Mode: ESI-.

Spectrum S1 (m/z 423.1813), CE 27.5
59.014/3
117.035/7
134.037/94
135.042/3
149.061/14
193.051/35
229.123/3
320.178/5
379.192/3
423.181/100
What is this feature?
Ion C25H27O6-, likely [M-H]- of C25H28O6; structure open.
Annotated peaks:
423.181 = C25H27O6- precursor
193.051 = C10H9O4-
149.061 = C9H9O2-
134.037 = C8H6O2-•
117.035 = C8H5O-

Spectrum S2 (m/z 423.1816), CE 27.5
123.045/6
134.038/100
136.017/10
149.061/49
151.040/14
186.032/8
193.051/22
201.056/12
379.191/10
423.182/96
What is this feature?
Ion C25H27O6-, likely [M-H]- of C25H28O6; structure open.
Annotated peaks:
423.182 = C25H27O6- precursor
201.056 = C12H9O3-
193.051 = C10H9O4-
151.040 = C8H7O3-
149.061 = C9H9O2-
136.017 = C7H4O3-•
134.038 = C8H6O2-•
123.045 = C7H7O2-

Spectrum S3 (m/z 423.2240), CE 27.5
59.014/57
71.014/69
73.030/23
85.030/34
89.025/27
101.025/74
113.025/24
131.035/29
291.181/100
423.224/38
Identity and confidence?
The ion is C19H35O10-.
Annotated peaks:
423.224 = C19H35O10- precursor
291.181 = C14H27O6-
131.035 = C5H7O4-
113.025 = C5H5O3-
101.025 = C4H5O3-
89.025 = C3H5O3-
85.030 = C4H5O2-
73.030 = C3H5O2-
71.014 = C3H3O2-
59.014 = C2H3O2-

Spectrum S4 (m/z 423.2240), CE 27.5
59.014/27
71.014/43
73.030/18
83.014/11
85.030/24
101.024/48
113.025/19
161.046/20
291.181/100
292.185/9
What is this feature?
The ion is C19H35O10-. Class: Fatty Acyls.
Annotated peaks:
291.181 = C14H27O6-
161.046 = C6H9O5-
113.025 = C5H5O3-
101.024 = C4H5O3-
85.030 = C4H5O2-
83.014 = C4H3O2-
73.030 = C3H5O2-
71.014 = C3H3O2-
59.014 = C2H3O2-

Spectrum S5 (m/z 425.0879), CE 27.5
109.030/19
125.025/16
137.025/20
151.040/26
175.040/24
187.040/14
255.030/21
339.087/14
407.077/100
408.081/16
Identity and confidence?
Ion C22H17O9-, likely [M-H]- of C22H18O9; structure open.
Annotated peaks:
407.077 = C22H15O8-
339.087 = C19H15O6-
187.040 = C11H7O3-
175.040 = C10H7O3-
151.040 = C8H7O3-
137.025 = C7H5O3-
125.025 = C6H5O3-
109.030 = C6H5O2-

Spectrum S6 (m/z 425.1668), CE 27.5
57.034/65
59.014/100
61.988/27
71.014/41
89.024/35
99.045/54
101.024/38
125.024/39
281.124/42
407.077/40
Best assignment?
The ion is C17H29O12-.
Annotated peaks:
281.124 = C11H21O8-
125.024 = C6H5O3-
101.024 = C4H5O3-
99.045 = C5H7O2-
89.024 = C3H5O3-
71.014 = C3H3O2-
59.014 = C2H3O2-
57.034 = C3H5O-

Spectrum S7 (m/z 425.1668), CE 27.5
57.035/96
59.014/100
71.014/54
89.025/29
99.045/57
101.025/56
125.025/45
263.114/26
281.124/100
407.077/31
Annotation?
The ion is C17H29O12-.
Annotated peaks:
281.124 = C11H21O8-
263.114 = C11H19O7-
125.025 = C6H5O3-
101.025 = C4H5O3-
99.045 = C5H7O2-
89.025 = C3H5O3-
71.014 = C3H3O2-
59.014 = C2H3O2-
57.035 = C3H5O-

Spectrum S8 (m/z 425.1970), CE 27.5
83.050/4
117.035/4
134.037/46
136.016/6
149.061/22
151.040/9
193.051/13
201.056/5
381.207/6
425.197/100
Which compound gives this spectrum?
The ion is C25H29O6-.
Annotated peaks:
425.197 = C25H29O6- precursor
201.056 = C12H9O3-
193.051 = C10H9O4-
151.040 = C8H7O3-
149.061 = C9H9O2-
136.016 = C7H4O3-•
134.037 = C8H6O2-•
117.035 = C8H5O-
83.050 = C5H7O-

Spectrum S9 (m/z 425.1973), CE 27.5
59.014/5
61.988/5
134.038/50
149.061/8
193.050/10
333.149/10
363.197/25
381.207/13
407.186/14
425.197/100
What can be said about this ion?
The ion is C25H29O6-.
Annotated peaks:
425.197 = C25H29O6- precursor
363.197 = C24H27O3-
193.050 = C10H9O4-
149.061 = C9H9O2-
134.038 = C8H6O2-•
59.014 = C2H3O2-

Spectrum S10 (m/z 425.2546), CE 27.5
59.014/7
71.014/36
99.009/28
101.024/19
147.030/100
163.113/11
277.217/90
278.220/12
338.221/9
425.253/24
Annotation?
The ion is C23H37O7-.
Annotated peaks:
425.253 = C23H37O7- precursor
277.217 = C18H29O2-
163.113 = C11H15O-
147.030 = C5H7O5-
101.024 = C4H5O3-
99.009 = C4H3O3-
71.014 = C3H3O2-
59.014 = C2H3O2-

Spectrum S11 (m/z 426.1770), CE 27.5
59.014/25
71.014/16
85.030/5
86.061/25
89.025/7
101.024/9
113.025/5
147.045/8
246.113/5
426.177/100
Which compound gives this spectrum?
The ion is C20H28NO9-.
Annotated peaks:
426.177 = C20H28NO9- precursor
246.113 = C14H16NO3-
147.045 = C9H7O2-
113.025 = C5H5O3-
101.024 = C4H5O3-
89.025 = C3H5O3-
86.061 = C4H8NO-
85.030 = C4H5O2-
71.014 = C3H3O2-
59.014 = C2H3O2-

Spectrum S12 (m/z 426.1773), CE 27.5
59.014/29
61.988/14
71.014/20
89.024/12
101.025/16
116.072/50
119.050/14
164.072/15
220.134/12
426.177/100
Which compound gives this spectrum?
The ion is C20H28NO9-.
Annotated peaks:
426.177 = C20H28NO9- precursor
220.134 = C13H18NO2-
164.072 = C9H10NO2-
119.050 = C8H7O-
116.072 = C5H10NO2-
101.025 = C4H5O3-
89.024 = C3H5O3-
71.014 = C3H3O2-
59.014 = C2H3O2-

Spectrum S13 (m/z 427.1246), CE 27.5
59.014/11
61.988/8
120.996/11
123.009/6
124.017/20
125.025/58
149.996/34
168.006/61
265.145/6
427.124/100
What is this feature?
The ion is C19H23O11-.
Annotated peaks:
427.124 = C19H23O11- precursor
265.145 = C15H21O4-
168.006 = C7H4O5-•
125.025 = C6H5O3-
124.017 = C6H4O3-•
59.014 = C2H3O2-

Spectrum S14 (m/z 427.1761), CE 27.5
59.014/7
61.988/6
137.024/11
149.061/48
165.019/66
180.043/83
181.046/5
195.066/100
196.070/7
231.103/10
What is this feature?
Ion C24H27O7-, likely [M-H]- of C24H28O7; structure open.
Annotated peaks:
231.103 = C14H15O3-
195.066 = C10H11O4-
180.043 = C9H8O4-•
165.019 = C8H5O4-
149.061 = C9H9O2-
137.024 = C7H5O3-
59.014 = C2H3O2-

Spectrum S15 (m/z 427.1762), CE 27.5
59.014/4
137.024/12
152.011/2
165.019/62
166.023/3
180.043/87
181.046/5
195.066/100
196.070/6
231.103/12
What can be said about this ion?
Ion C24H27O7-, likely [M-H]- of C24H28O7; structure open.
Annotated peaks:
231.103 = C14H15O3-
195.066 = C10H11O4-
180.043 = C9H8O4-•
165.019 = C8H5O4-
137.024 = C7H5O3-

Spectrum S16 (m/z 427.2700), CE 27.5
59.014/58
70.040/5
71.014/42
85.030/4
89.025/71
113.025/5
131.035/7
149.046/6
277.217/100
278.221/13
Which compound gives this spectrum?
Best ion formula, uncertain: C23H39O7-.
Annotated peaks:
277.217 = C18H29O2-
149.046 = C5H9O5-
131.035 = C5H7O4-
113.025 = C5H5O3-
89.025 = C3H5O3-
85.030 = C4H5O2-
71.014 = C3H3O2-
59.014 = C2H3O2-

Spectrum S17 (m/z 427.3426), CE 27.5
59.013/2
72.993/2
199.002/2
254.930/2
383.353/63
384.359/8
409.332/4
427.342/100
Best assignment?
Best ion formula, uncertain: C25H47O5-.
Annotated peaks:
427.342 = C25H47O5- precursor
409.332 = C25H45O4-
383.353 = C24H47O3-

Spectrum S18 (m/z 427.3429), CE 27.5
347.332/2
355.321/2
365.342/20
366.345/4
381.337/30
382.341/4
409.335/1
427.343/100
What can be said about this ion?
The ion is C25H47O5-.
Annotated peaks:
427.343 = C25H47O5- precursor
381.337 = C24H45O3-
365.342 = C24H45O2-
347.332 = C24H43O-

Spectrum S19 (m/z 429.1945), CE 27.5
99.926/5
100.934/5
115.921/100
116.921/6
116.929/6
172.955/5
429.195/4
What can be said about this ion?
Not annotated.

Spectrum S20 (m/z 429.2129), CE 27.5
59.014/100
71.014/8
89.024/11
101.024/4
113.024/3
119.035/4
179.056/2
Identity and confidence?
The ion is C21H33O9-.
Annotated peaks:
101.024 = C4H5O3-
89.024 = C3H5O3-
71.014 = C3H3O2-
59.014 = C2H3O2-

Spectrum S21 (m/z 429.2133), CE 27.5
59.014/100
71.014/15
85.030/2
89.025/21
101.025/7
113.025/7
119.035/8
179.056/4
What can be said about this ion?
Ion C21H33O9-, likely [M-H]- of C21H34O9; structure open.
Annotated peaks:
179.056 = C6H11O6-
119.035 = C4H7O4-
113.025 = C5H5O3-
101.025 = C4H5O3-
89.025 = C3H5O3-
71.014 = C3H3O2-
59.014 = C2H3O2-

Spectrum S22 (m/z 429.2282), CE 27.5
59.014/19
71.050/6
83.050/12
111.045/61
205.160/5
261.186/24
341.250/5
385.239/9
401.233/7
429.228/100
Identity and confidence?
Ion C25H33O6-, likely [M-H]- of C25H34O6; structure open.
Annotated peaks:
429.228 = C25H33O6- precursor
385.239 = C24H33O4-
341.250 = C23H33O2-
261.186 = C17H25O2-
205.160 = C14H21O-
111.045 = C6H7O2-
83.050 = C5H7O-
71.050 = C4H7O-
59.014 = C2H3O2-

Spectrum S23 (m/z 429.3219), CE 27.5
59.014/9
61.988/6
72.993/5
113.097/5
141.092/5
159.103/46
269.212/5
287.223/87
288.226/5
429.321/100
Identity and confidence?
Ion C24H45O6-, likely [M-H]- of C24H46O6; structure open. Class: Fatty Acyls.
Annotated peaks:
429.321 = C24H45O6- precursor
287.223 = C16H31O4-
269.212 = C16H29O3-
159.103 = C8H15O3-
141.092 = C8H13O2-
113.097 = C7H13O-
72.993 = C2HO3-
59.014 = C2H3O2-

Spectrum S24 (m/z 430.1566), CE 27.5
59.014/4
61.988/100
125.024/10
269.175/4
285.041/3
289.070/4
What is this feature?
Unknown.

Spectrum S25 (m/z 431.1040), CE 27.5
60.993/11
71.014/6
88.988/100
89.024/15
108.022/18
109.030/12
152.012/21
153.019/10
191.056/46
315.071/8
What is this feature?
Formula only (level 4): ion C14H23O15-; adduct uncertain.
Annotated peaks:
191.056 = C7H11O6-
153.019 = C7H5O4-
152.012 = C7H4O4-•
109.030 = C6H5O2-
108.022 = C6H4O2-•
89.024 = C3H5O3-
88.988 = C2HO4-
71.014 = C3H3O2-
60.993 = CHO3-

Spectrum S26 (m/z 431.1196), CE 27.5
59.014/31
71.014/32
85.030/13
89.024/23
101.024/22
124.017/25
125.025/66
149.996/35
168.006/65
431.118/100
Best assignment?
Ion C18H23O12-, likely [M-H]- of C18H24O12; structure open.
Annotated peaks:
431.118 = C18H23O12- precursor
168.006 = C7H4O5-•
125.025 = C6H5O3-
124.017 = C6H4O3-•
101.024 = C4H5O3-
89.024 = C3H5O3-
85.030 = C4H5O2-
71.014 = C3H3O2-
59.014 = C2H3O2-

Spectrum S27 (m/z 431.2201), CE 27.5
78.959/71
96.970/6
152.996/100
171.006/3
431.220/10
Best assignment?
Lipid LPA 18:3 (C21H37O7P, [M-H]-); chains and positions are not fixed.
Annotated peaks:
431.220 = C21H36O7P- precursor
152.996 = C3H6O5P-
96.970 = H2O4P-
78.959 = O3P-

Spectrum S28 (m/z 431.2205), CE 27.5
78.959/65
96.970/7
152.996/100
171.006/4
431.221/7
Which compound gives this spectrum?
Lipid LPA 18:3 (C21H37O7P, [M-H]-); chains and positions are not fixed.
Annotated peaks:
431.221 = C21H36O7P- precursor
171.006 = C3H8O6P-
152.996 = C3H6O5P-
96.970 = H2O4P-
78.959 = O3P-

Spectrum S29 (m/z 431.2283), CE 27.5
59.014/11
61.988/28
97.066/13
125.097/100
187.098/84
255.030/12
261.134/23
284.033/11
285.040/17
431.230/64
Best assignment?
The ion is C21H35O9-. Class: Glycerolipids.
Annotated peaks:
431.230 = C21H35O9- precursor
261.134 = C12H21O6-
187.098 = C9H15O4-
125.097 = C8H13O-
97.066 = C6H9O-
59.014 = C2H3O2-

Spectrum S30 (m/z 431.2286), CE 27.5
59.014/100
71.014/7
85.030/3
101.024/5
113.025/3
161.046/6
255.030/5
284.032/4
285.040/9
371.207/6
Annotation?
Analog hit: Megastigm-5-en-4-one 9-glucoside | CC1=C(CCC(C)OC2OC(CO)C(O)C(O)C2O)C(C)(C)CCC1=O | [M+HCOO]- | delta +14.0157 | +CH2. (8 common, 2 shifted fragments) So [M+HCOO]- of C20H34O7. Likely change: one more CH2 (methylated form or homolog). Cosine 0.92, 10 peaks.
Annotated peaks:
161.046 = C6H9O5-
113.025 = C5H5O3-
101.024 = C4H5O3-
85.030 = C4H5O2-
71.014 = C3H3O2-
59.014 = C2H3O2-

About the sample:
Species named by the depositors: Laurus nobilis
Acquired on: Q Exactive
Title: Reference metabolome of Laurus nobilis, several tissues, redundant spectra removed
